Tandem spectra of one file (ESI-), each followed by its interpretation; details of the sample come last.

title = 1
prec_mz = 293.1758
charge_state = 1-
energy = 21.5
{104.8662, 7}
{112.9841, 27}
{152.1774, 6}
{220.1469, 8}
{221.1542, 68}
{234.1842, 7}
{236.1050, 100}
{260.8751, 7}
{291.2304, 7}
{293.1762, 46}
C17H25O4-; most likely C17H26O4 as [M-H]-. No structure assigned. Confidence 0.97. It comes off at 16 s.
Peaks: 221.1542: C14H21O2- (loss of C3H4O2) | 236.1050: C13H16O4-• | 293.1762: C17H25O4- precursor
Possible structures for C17H26O4 [M-H]- (probability): CC(C)(C)C1=CC(O)(CCC(=O)O)C=C(C(C)(C)C)C1=O, p=0.36 | CCOC(=O)C1=CC(O)(C(C)(C)C)C(=O)C(C(C)(C)C)=C1, p=0.04 | (3,5-ditert-butyl-4-hydroxyphenyl) 3-hydroxypropanoate, CC(C)(C)c1cc(OC(=O)CCO)cc(C(C)(C)C)c1O, p=0.04 | other, p=0.56

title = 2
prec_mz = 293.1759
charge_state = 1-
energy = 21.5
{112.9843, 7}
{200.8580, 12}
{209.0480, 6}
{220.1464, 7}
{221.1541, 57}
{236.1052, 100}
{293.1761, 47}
Ion formula C17H25O4-; adduct and structure open. Confidence 1.00. It comes off at 41 s.
Peaks: 221.1541: C14H21O2- (loss of C3H4O2) | 236.1052: C13H16O4-• | 293.1761: C17H25O4- precursor

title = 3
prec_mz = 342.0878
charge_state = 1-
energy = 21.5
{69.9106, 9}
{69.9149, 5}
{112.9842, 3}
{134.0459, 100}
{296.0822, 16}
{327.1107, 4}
Ion formula C12H16N5O5S-; adduct and structure open. Class: 5'-deoxyribonucleosides. Confidence 1.00. It comes off at 63 s.
Peaks: 134.0459: C4H8NO4- | 296.0822: C11H14N5O3S- (loss of CH2O2)

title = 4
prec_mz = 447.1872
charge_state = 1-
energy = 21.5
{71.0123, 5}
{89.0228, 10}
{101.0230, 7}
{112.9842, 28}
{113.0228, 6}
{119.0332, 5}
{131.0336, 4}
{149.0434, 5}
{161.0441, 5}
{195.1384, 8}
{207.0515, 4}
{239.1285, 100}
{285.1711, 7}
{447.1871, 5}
Ion formula C20H31O11-; adduct and structure open. Confidence 0.94. It comes off at 65 s.
Peaks: 195.1384: C12H19O2- | 239.1285: C13H19O4- | 285.1711: C15H25O5- (loss of C5H6O6) | 447.1871: C20H31O11- precursor

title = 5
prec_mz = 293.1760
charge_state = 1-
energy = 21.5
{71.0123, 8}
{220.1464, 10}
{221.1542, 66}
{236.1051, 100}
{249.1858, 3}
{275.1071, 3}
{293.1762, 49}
Ion formula C17H25O4-; adduct and structure open. Confidence 1.00. It comes off at 65 s.
Peaks: 221.1542: C14H21O2- (loss of C3H4O2) | 236.1051: C13H16O4-• | 293.1762: C17H25O4- precursor

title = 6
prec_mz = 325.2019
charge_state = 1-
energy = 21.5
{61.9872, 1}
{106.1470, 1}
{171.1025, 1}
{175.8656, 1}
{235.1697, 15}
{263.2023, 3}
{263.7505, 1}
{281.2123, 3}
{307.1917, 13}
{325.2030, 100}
Ion formula C18H29O5-; adduct and structure open. Confidence 1.00. It comes off at 73 s.
Peaks: 171.1025: C9H15O3- (loss of C9H14O2) | 235.1697: C15H23O2- (loss of C3H6O3) | 263.2023: C17H27O2- (loss of CH2O3) | 281.2123: C17H29O3- (loss of CO2) | 307.1917: C18H27O4- (loss of H2O) | 325.2030: C18H29O5- precursor

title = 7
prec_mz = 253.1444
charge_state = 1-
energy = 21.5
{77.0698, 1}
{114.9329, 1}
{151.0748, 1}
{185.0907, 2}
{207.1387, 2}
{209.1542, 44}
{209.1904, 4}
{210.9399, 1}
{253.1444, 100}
Ion formula C14H21O4-; adduct and structure open. Confidence 1.00. It comes off at 77 s.
Peaks: 207.1387: C13H19O2- (loss of CH2O2) | 209.1542: C13H21O2- (loss of CO2) | 253.1444: C14H21O4- precursor

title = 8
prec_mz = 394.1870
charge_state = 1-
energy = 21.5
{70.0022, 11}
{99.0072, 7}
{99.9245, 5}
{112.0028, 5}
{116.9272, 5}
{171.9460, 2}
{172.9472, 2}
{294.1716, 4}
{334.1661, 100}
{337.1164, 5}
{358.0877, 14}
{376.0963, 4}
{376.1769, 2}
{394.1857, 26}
Ion formula C20H28NO7-; adduct and structure open. Another ion of the same compound would help confirm this. Confidence 0.97. It comes off at 77 s.
Peaks: 334.1661: C18H24NO5- (loss of C2H4O2) | 394.1857: C20H28NO7- precursor

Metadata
Organism or sample type: Solanum lycopersicum
Mass spectrometer: Thermo Q Exactive Plus Orbitrap
Treatment: control (no waterlogging)
Method: C30 reversed phase, negative mode
Material: roots
Strain: Moneymaker
Extract: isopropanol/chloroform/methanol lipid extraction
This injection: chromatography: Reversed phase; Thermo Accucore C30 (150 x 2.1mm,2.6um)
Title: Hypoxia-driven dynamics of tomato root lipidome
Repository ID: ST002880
